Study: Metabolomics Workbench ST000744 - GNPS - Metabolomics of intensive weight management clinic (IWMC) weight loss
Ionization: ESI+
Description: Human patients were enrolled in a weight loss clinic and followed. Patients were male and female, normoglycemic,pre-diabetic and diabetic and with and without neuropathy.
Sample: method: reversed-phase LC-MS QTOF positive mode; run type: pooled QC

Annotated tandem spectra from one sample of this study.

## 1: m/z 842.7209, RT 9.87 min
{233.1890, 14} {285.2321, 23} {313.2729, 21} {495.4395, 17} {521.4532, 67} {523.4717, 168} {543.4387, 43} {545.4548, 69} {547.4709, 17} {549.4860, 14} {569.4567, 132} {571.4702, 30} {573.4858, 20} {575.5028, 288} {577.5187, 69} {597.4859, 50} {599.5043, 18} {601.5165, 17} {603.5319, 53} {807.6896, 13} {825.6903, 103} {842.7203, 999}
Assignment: triacylglycerol; TG 50:5; C53H92O6; [M+NH4]+. Only the total of carbons and double bonds is known.
Peaks: 842.7203 C53H96NO6+ (precursor) | 807.6896 C53H91O5+ (H2O + NH3 lost) | 603.5319 C39H71O4+ | 601.5165 C39H69O4+ | 599.5043 C39H67O4+ | 597.4859 C39H65O4+ | 577.5187 C37H69O4+ | 575.5028 C37H67O4+ | 573.4858 C37H65O4+ | 571.4702 C37H63O4+ | 569.4567 C37H61O4+ | 549.4860 C35H65O4+ | 547.4709 C35H63O4+ | 545.4548 C35H61O4+ | 543.4387 C35H59O4+ | 523.4717 C33H63O4+ | 521.4532 C33H61O4+ | 495.4395 C31H59O4+ | 313.2729 C19H37O3+ | 233.1890 C16H25O+

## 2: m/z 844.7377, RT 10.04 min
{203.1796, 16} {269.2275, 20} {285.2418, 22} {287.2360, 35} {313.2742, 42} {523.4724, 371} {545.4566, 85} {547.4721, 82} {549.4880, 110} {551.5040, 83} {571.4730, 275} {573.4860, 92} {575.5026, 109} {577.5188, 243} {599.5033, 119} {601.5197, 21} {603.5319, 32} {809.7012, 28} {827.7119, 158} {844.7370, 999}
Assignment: triacylglycerol; TG 50:4; C53H94O6; [M+NH4]+. Only the total of carbons and double bonds is known.
Peaks: 844.7370 C53H98NO6+ (precursor) | 827.7119 C53H95O6+ (NH3 lost) | 809.7012 C53H93O5+ (H2O + NH3 lost) | 603.5319 C39H71O4+ | 601.5197 C39H69O4+ | 599.5033 C39H67O4+ | 577.5188 C37H69O4+ | 575.5026 C37H67O4+ | 573.4860 C37H65O4+ | 571.4730 C37H63O4+ | 551.5040 C35H67O4+ | 549.4880 C35H65O4+ | 547.4721 C35H63O4+ | 545.4566 C35H61O4+ | 523.4724 C33H63O4+ | 313.2742 C19H37O3+ | 287.2360 C20H31O+ | 285.2418 C17H33O3+ | 269.2275 C20H29+ | 203.1796 C15H23+

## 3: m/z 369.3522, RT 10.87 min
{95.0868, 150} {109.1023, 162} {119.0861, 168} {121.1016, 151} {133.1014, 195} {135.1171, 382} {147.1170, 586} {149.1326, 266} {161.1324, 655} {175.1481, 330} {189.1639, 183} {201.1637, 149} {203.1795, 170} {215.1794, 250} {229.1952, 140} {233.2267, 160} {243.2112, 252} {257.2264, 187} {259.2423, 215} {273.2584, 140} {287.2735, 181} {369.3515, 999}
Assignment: Composition C27H45+; not identified further. Likely class: Steroids and steroid derivatives. Estimated probability 1.00.
Peaks: 369.3515 C27H45+ (precursor) | 287.2735 C21H35+ (C6H10 lost) | 273.2584 C20H33+ (C7H12 lost) | 259.2423 C19H31+ (C8H14 lost) | 257.2264 C19H29+ (C8H16 lost) | 243.2112 C18H27+ (C9H18 lost) | 233.2267 C17H29+ (C10H16 lost) | 229.1952 C17H25+ (C10H20 lost) | 215.1794 C16H23+ (C11H22 lost) | 203.1795 C15H23+ (C12H22 lost) | 201.1637 C15H21+ (C12H24 lost) | 189.1639 C14H21+ (C13H24 lost) | 175.1481 C13H19+ (C14H26 lost) | 161.1324 C12H17+ | 149.1326 C11H17+ | 147.1170 C11H15+ | 135.1171 C10H15+ | 133.1014 C10H13+ | 121.1016 C9H13+ | 119.0861 C9H11+ | 109.1023 C8H13+

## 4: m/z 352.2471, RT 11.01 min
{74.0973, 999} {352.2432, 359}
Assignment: Composition C20H34NO4+; not identified further. Estimated probability 0.94.
Peaks: 74.0973 C4H12N+

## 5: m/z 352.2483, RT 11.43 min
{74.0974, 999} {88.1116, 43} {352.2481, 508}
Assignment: Composition C20H34NO4+; not identified further. Estimated probability 0.94.
Peaks: 352.2481 C20H34NO4+ (precursor) | 88.1116 C5H14N+ | 74.0974 C4H12N+
